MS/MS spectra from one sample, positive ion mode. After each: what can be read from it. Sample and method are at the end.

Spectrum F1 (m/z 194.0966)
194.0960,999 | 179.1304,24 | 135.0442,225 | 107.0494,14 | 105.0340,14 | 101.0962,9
No confident match or formula. Eluted at 331 s.

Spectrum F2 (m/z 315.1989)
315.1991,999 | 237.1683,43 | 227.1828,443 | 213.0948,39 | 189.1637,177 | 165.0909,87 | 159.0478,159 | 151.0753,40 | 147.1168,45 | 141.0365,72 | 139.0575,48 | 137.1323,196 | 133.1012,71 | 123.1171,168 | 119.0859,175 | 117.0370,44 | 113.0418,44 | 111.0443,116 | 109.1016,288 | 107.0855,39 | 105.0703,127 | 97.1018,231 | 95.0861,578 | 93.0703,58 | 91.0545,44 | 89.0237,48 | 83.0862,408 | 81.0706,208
Precursor ion composition C17H31O3S+; no structure assigned. Eluted at 347 s.
Peak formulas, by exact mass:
- m/z 81.0706 C6H9+
- m/z 83.0862 C6H11+
- m/z 89.0237 C3H5O3+
- m/z 91.0545 C7H7+
- m/z 93.0703 C7H9+
- m/z 95.0861 C7H11+
- m/z 97.1018 C7H13+
- m/z 105.0703 C8H9+
- m/z 107.0855 C8H11+
- m/z 109.1016 C8H13+
- m/z 111.0443 C6H7O2+
- m/z 113.0418 C6H9S+
- m/z 117.0370 C5H9OS+
- m/z 119.0859 C9H11+
- m/z 123.1171 C9H15+
- m/z 133.1012 C10H13+
- m/z 137.1323 C10H17+
- m/z 139.0575 C8H11S+
- m/z 141.0365 C7H9OS+
- m/z 147.1168 C11H15+
- m/z 151.0753 C9H11O2+
- m/z 159.0478 C7H11O2S+
- m/z 165.0909 C10H13O2+
- m/z 189.1637 C14H21+
- m/z 213.0948 C11H17O2S+
- m/z 227.1828 C14H27S+
- m/z 237.1683 C15H25S+
- m/z 315.1991 precursor

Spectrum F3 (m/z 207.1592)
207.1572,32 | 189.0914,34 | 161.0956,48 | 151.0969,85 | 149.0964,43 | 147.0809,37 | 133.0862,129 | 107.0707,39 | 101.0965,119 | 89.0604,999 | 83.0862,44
[M+H]+ of C10H22O4: Triethylene glycol monobutyl ether, CCCCOCCOCCOCCO. Likely class: Organooxygen compounds. Eluted at 317 s.
Peak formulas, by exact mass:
- m/z 83.0862 C6H11+
- m/z 89.0604 C4H9O2+ (piece *CCOCCO)
- m/z 101.0965 C6H13O+ (piece *CCOCCCC)
- m/z 133.0862 C6H13O3+ (piece *CCOCCOCCO)
- m/z 151.0969 C6H15O4+ (piece *OCCOCCOCCO)
- m/z 207.1572 precursor
Candidates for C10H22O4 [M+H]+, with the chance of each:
- Triethylene glycol monobutyl ether, CCCCOCCOCCOCCO (0.95)
- something else (0.05)

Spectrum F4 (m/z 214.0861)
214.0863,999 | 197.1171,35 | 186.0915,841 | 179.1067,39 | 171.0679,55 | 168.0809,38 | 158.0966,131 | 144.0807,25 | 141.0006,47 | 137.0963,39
The ion is C13H12NO2+. Eluted at 314 s.
Peak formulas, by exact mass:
- m/z 158.0966 C11H12N+
- m/z 168.0809 C12H10N+
- m/z 186.0915 C12H12NO+
- m/z 214.0863 precursor

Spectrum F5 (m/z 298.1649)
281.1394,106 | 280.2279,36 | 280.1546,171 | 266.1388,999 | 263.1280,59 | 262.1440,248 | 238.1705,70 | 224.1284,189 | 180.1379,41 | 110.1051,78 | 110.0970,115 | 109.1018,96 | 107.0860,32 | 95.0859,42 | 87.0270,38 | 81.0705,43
The ion is C15H24NO5+. Eluted at 319 s.
Peak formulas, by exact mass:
- m/z 81.0705 C6H9+
- m/z 95.0859 C7H11+
- m/z 109.1018 C8H13+
- m/z 110.0970 C7H12N+
- m/z 180.1379 C11H18NO+
- m/z 224.1284 C12H18NO3+
- m/z 262.1440 C15H20NO3+
- m/z 263.1280 C15H19O4+
- m/z 266.1388 C14H20NO4+
- m/z 280.1546 C15H22NO4+
- m/z 281.1394 C15H21O5+

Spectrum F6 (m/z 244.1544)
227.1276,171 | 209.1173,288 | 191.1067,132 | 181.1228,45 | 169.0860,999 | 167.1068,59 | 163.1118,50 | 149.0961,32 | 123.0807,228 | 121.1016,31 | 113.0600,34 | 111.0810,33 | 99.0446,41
The ion is C12H22NO4+. Eluted at 311 s.
Peak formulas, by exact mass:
- m/z 99.0446 C5H7O2+
- m/z 123.0807 C8H11O+
- m/z 163.1118 C11H15O+
- m/z 167.1068 C10H15O2+
- m/z 169.0860 C9H13O3+
- m/z 181.1228 C11H17O2+
- m/z 191.1067 C12H15O2+
- m/z 209.1173 C12H17O3+
- m/z 227.1276 C12H19O4+

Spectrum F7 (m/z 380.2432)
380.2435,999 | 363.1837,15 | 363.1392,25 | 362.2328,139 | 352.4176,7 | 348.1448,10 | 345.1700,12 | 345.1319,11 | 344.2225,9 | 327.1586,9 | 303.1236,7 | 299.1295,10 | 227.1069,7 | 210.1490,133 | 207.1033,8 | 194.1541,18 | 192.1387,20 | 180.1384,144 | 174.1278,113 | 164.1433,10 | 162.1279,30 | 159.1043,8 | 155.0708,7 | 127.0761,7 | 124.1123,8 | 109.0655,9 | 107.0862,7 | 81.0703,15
The ion is C21H34NO5+. Eluted at 313 s.
Peak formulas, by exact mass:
- m/z 81.0703 C6H9+
- m/z 107.0862 C8H11+
- m/z 109.0655 C7H9O+
- m/z 124.1123 C8H14N+
- m/z 127.0761 C7H11O2+
- m/z 155.0708 C8H11O3+
- m/z 162.1279 C11H16N+
- m/z 164.1433 C11H18N+
- m/z 174.1278 C12H16N+
- m/z 180.1384 C11H18NO+
- m/z 192.1387 C12H18NO+
- m/z 194.1541 C12H20NO+
- m/z 210.1490 C12H20NO2+
- m/z 344.2225 C21H30NO3+
- m/z 362.2328 C21H32NO4+
- m/z 380.2435 precursor

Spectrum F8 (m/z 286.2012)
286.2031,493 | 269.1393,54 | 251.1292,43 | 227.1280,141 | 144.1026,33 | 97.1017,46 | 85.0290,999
The ion is C15H28NO4+. Likely class: Fatty Acyls. Eluted at 332 s.
Peak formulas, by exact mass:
- m/z 85.0290 C4H5O2+
- m/z 97.1017 C7H13+
- m/z 227.1280 C12H19O4+
- m/z 286.2031 precursor

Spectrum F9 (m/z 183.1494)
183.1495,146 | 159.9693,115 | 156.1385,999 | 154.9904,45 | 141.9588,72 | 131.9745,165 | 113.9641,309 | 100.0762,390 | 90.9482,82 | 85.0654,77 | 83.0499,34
Ion C10H19N2O+, likely [M+H]+ of C10H18N2O; structure open. Eluted at 349 s.
Peak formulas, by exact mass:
- m/z 85.0654 C5H9O+
- m/z 100.0762 C5H10NO+
- m/z 156.1385 C9H18NO+
- m/z 183.1495 precursor

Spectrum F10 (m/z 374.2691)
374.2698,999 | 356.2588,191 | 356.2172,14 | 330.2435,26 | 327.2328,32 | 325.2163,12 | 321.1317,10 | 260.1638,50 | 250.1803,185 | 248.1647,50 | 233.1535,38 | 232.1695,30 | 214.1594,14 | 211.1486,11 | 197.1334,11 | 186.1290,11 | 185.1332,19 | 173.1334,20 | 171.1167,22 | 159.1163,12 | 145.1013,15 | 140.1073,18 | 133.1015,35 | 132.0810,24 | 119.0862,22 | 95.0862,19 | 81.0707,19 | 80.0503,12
The ion is C23H36NO3+. Eluted at 344 s.
Peak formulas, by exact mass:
- m/z 80.0503 C5H6N+
- m/z 81.0707 C6H9+
- m/z 95.0862 C7H11+
- m/z 119.0862 C9H11+
- m/z 132.0810 C9H10N+
- m/z 133.1015 C10H13+
- m/z 140.1073 C8H14NO+
- m/z 145.1013 C11H13+
- m/z 159.1163 C12H15+
- m/z 171.1167 C13H15+
- m/z 173.1334 C13H17+
- m/z 185.1332 C14H17+
- m/z 186.1290 C13H16N+
- m/z 197.1334 C15H17+
- m/z 211.1486 C16H19+
- m/z 214.1594 C15H20N+
- m/z 232.1695 C15H22NO+
- m/z 233.1535 C15H21O2+
- m/z 248.1647 C15H22NO2+
- m/z 250.1803 C15H24NO2+
- m/z 325.2163 C22H29O2+
- m/z 327.2328 C22H31O2+
- m/z 330.2435 C21H32NO2+
- m/z 356.2588 C23H34NO2+
- m/z 374.2698 precursor

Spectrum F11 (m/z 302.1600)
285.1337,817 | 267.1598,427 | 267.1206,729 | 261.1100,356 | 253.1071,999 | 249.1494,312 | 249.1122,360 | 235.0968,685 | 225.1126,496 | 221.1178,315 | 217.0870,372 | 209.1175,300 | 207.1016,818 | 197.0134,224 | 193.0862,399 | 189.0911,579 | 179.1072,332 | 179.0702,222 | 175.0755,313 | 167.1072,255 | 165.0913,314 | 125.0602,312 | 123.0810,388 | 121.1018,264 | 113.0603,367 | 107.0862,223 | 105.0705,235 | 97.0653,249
Ion C14H24NO6+, likely [M+NH4]+ of C14H20O6; structure open. Eluted at 305 s.
Peak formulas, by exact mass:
- m/z 97.0653 C6H9O+
- m/z 105.0705 C8H9+
- m/z 107.0862 C8H11+
- m/z 113.0603 C6H9O2+
- m/z 121.1018 C9H13+
- m/z 123.0810 C8H11O+
- m/z 125.0602 C7H9O2+
- m/z 165.0913 C10H13O2+
- m/z 167.1072 C10H15O2+
- m/z 175.0755 C11H11O2+
- m/z 179.1072 C11H15O2+
- m/z 189.0911 C12H13O2+
- m/z 193.0862 C11H13O3+
- m/z 207.1016 C12H15O3+
- m/z 209.1175 C12H17O3+
- m/z 217.0870 C13H13O3+
- m/z 221.1178 C13H17O3+
- m/z 225.1126 C12H17O4+
- m/z 235.0968 C13H15O4+
- m/z 249.1122 C14H17O4+
- m/z 253.1071 C13H17O5+
- m/z 285.1337 C14H21O6+

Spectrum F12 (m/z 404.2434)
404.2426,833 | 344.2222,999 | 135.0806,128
Ion C23H34NO5+, likely [M+H]+ of C23H33NO5; structure open. Eluted at 342 s.
Peak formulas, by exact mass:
- m/z 135.0806 C9H11O+
- m/z 344.2222 C21H30NO3+
- m/z 404.2426 precursor

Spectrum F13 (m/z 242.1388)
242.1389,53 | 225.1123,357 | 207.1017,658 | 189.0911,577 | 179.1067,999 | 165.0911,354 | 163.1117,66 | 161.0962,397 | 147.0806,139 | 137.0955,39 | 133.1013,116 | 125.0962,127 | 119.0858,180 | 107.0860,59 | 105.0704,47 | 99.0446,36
The ion is C12H20NO4+. Eluted at 331 s.
Peak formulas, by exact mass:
- m/z 105.0704 C8H9+
- m/z 107.0860 C8H11+
- m/z 119.0858 C9H11+
- m/z 125.0962 C8H13O+
- m/z 133.1013 C10H13+
- m/z 147.0806 C10H11O+
- m/z 161.0962 C11H13O+
- m/z 163.1117 C11H15O+
- m/z 165.0911 C10H13O2+
- m/z 179.1067 C11H15O2+
- m/z 189.0911 C12H13O2+
- m/z 207.1017 C12H15O3+
- m/z 225.1123 C12H17O4+
- m/z 242.1389 precursor

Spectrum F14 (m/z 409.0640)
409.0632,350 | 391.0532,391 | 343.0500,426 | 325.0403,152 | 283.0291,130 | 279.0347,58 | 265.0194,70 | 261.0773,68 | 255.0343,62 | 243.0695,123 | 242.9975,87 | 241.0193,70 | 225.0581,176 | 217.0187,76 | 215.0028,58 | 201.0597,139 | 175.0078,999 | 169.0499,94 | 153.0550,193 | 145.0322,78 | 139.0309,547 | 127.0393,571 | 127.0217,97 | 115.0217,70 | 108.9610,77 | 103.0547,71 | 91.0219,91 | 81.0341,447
C14H11F2N8O3S+ fits the precursor and fragments; [M+H]+ of C14H10F2N8O3S. Structure not assigned. Eluted at 325 s.
Peak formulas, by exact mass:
- m/z 91.0219 C3H7OS+
- m/z 115.0217 C5H7OS+
- m/z 279.0347 C11H8FN4O2S+
- m/z 343.0500 C13H5F2N8O2+
- m/z 391.0532 C14H9F2N8O2S+
- m/z 409.0632 precursor

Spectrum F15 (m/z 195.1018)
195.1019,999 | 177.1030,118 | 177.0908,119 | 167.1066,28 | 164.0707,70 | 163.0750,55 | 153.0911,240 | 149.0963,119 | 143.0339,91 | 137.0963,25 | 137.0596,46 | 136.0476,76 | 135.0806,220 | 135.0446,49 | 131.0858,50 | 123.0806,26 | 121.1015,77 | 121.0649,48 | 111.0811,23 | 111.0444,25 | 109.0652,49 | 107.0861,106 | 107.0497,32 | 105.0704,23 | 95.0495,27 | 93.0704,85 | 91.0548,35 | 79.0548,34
The ion is C11H15O3+. Eluted at 305 s.
Peak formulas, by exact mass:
- m/z 79.0548 C6H7+
- m/z 91.0548 C7H7+
- m/z 93.0704 C7H9+
- m/z 95.0495 C6H7O+
- m/z 105.0704 C8H9+
- m/z 107.0497 C7H7O+
- m/z 107.0861 C8H11+
- m/z 109.0652 C7H9O+
- m/z 111.0444 C6H7O2+
- m/z 111.0811 C7H11O+
- m/z 121.0649 C8H9O+
- m/z 121.1015 C9H13+
- m/z 123.0806 C8H11O+
- m/z 131.0858 C10H11+
- m/z 135.0446 C8H7O2+
- m/z 135.0806 C9H11O+
- m/z 137.0596 C8H9O2+
- m/z 137.0963 C9H13O+
- m/z 149.0963 C10H13O+
- m/z 153.0911 C9H13O2+
- m/z 163.0750 C10H11O2+
- m/z 167.1066 C10H15O2+
- m/z 177.0908 C11H13O2+
- m/z 195.1019 precursor

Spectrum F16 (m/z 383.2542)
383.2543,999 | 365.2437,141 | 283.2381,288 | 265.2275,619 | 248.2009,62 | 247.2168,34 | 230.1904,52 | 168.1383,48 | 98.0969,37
Ion C20H35N2O5+, likely [M+H]+ of C20H34N2O5; structure open. Eluted at 316 s.
Peak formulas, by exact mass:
- m/z 98.0969 C6H12N+
- m/z 168.1383 C10H18NO+
- m/z 230.1904 C16H24N+
- m/z 247.2168 C16H27N2+
- m/z 248.2009 C16H26NO+
- m/z 265.2275 C16H29N2O+
- m/z 283.2381 C16H31N2O2+
- m/z 365.2437 C20H33N2O4+
- m/z 383.2543 precursor

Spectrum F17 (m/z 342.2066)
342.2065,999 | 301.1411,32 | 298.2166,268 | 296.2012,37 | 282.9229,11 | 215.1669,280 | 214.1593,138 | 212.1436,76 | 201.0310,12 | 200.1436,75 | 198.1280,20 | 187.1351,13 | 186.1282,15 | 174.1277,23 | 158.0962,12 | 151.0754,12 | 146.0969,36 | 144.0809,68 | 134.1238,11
The ion is C21H28NO3+. Eluted at 348 s.
Peak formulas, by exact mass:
- m/z 144.0809 C10H10N+
- m/z 146.0969 C10H12N+
- m/z 151.0754 C9H11O2+
- m/z 158.0962 C11H12N+
- m/z 174.1277 C12H16N+
- m/z 186.1282 C13H16N+
- m/z 198.1280 C14H16N+
- m/z 200.1436 C14H18N+
- m/z 212.1436 C15H18N+
- m/z 214.1593 C15H20N+
- m/z 215.1669 C15H21N+•
- m/z 296.2012 C20H26NO+
- m/z 298.2166 C20H28NO+
- m/z 342.2065 precursor

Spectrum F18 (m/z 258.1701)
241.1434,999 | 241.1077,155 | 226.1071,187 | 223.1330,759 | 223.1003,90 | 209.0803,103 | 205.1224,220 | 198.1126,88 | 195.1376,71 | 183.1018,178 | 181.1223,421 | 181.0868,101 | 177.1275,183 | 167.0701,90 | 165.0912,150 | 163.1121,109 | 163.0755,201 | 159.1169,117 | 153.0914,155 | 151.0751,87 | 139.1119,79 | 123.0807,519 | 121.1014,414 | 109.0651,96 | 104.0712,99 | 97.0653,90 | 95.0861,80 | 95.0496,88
The ion is C13H24NO4+. Eluted at 308 s.
Peak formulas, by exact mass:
- m/z 95.0496 C6H7O+
- m/z 95.0861 C7H11+
- m/z 97.0653 C6H9O+
- m/z 109.0651 C7H9O+
- m/z 121.1014 C9H13+
- m/z 123.0807 C8H11O+
- m/z 139.1119 C9H15O+
- m/z 153.0914 C9H13O2+
- m/z 159.1169 C12H15+
- m/z 163.0755 C10H11O2+
- m/z 163.1121 C11H15O+
- m/z 165.0912 C10H13O2+
- m/z 177.1275 C12H17O+
- m/z 181.0868 C10H13O3+
- m/z 181.1223 C11H17O2+
- m/z 183.1018 C10H15O3+
- m/z 195.1376 C12H19O2+
- m/z 198.1126 C10H16NO3+
- m/z 205.1224 C13H17O2+
- m/z 223.1330 C13H19O3+
- m/z 241.1434 C13H21O4+

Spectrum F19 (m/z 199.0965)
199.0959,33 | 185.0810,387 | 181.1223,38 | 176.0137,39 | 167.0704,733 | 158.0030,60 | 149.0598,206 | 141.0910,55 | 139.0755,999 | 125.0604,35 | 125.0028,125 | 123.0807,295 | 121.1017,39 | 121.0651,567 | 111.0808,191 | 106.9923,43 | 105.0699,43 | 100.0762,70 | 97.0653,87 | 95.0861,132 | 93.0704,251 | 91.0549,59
Ion C10H15O4+, likely [M+H]+ of C10H14O4; structure open. Eluted at 313 s.
Peak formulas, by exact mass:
- m/z 91.0549 C7H7+
- m/z 93.0704 C7H9+
- m/z 95.0861 C7H11+
- m/z 97.0653 C6H9O+
- m/z 105.0699 C8H9+
- m/z 111.0808 C7H11O+
- m/z 121.0651 C8H9O+
- m/z 123.0807 C8H11O+
- m/z 139.0755 C8H11O2+
- m/z 141.0910 C8H13O2+
- m/z 149.0598 C9H9O2+
- m/z 167.0704 C9H11O3+
- m/z 185.0810 C9H13O4+
- m/z 199.0959 precursor

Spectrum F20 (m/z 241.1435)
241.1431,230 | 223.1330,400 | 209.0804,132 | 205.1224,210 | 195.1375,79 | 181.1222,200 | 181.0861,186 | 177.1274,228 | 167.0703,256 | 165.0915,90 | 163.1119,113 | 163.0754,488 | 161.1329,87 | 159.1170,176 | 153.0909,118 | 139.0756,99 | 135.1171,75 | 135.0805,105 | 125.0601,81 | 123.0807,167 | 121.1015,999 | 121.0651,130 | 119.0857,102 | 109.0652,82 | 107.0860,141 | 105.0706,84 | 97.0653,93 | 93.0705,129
The ion is C13H21O4+. Eluted at 307 s.
Peak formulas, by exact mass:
- m/z 93.0705 C7H9+
- m/z 97.0653 C6H9O+
- m/z 105.0706 C8H9+
- m/z 107.0860 C8H11+
- m/z 109.0652 C7H9O+
- m/z 119.0857 C9H11+
- m/z 121.0651 C8H9O+
- m/z 121.1015 C9H13+
- m/z 123.0807 C8H11O+
- m/z 125.0601 C7H9O2+
- m/z 135.0805 C9H11O+
- m/z 135.1171 C10H15+
- m/z 139.0756 C8H11O2+
- m/z 153.0909 C9H13O2+
- m/z 159.1170 C12H15+
- m/z 161.1329 C12H17+
- m/z 163.0754 C10H11O2+
- m/z 163.1119 C11H15O+
- m/z 165.0915 C10H13O2+
- m/z 167.0703 C9H11O3+
- m/z 177.1274 C12H17O+
- m/z 181.0861 C10H13O3+
- m/z 181.1222 C11H17O2+
- m/z 195.1375 C12H19O2+
- m/z 205.1224 C13H17O2+
- m/z 223.1330 C13H19O3+
- m/z 241.1431 precursor

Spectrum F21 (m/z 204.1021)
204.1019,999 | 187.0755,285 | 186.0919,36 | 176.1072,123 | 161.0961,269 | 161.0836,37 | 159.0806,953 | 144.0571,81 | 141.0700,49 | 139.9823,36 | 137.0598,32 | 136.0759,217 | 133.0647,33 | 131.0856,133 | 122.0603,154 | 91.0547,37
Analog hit: Drinidene | N=CC1Cc2ccccc2C1=O | [M+H]+ | delta +44.0262 | +C2H4O. That gives C12H13NO2 ([M+H]+). The link is tentative. Eluted at 323 s.
Peak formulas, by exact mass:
- m/z 91.0547 C7H7+
- m/z 133.0647 C9H9O+
- m/z 159.0806 C11H11O+
- m/z 161.0961 C11H13O+
- m/z 176.1072 C11H14NO+
- m/z 186.0919 C12H12NO+
- m/z 187.0755 C12H11O2+
- m/z 204.1019 precursor

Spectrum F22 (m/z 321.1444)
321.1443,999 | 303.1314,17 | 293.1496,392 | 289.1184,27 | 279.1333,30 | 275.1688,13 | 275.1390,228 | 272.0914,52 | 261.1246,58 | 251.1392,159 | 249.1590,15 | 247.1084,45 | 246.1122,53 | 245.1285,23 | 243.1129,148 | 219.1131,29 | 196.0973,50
The ion is C16H21N2O5+. Eluted at 326 s.
Peak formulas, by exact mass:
- m/z 196.0973 C10H14NO3+
- m/z 219.1131 C12H15N2O2+
- m/z 243.1129 C14H15N2O2+
- m/z 245.1285 C14H17N2O2+
- m/z 246.1122 C14H16NO3+
- m/z 247.1084 C13H15N2O3+
- m/z 251.1392 C13H19N2O3+
- m/z 261.1246 C14H17N2O3+
- m/z 272.0914 C15H14NO4+
- m/z 275.1390 C15H19N2O3+
- m/z 289.1184 C15H17N2O4+
- m/z 293.1496 C15H21N2O4+
- m/z 321.1443 precursor

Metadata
Source given for the study: environmental samples
Acquired on: Q Exactive
Preparation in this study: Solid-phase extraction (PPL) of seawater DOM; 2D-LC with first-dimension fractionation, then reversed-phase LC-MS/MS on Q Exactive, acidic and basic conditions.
Material: seawater dissolved organic matter
Setting: surface seawater, pier
Method: acidic mobile phase
Data set: 2D-DOM I
Tags: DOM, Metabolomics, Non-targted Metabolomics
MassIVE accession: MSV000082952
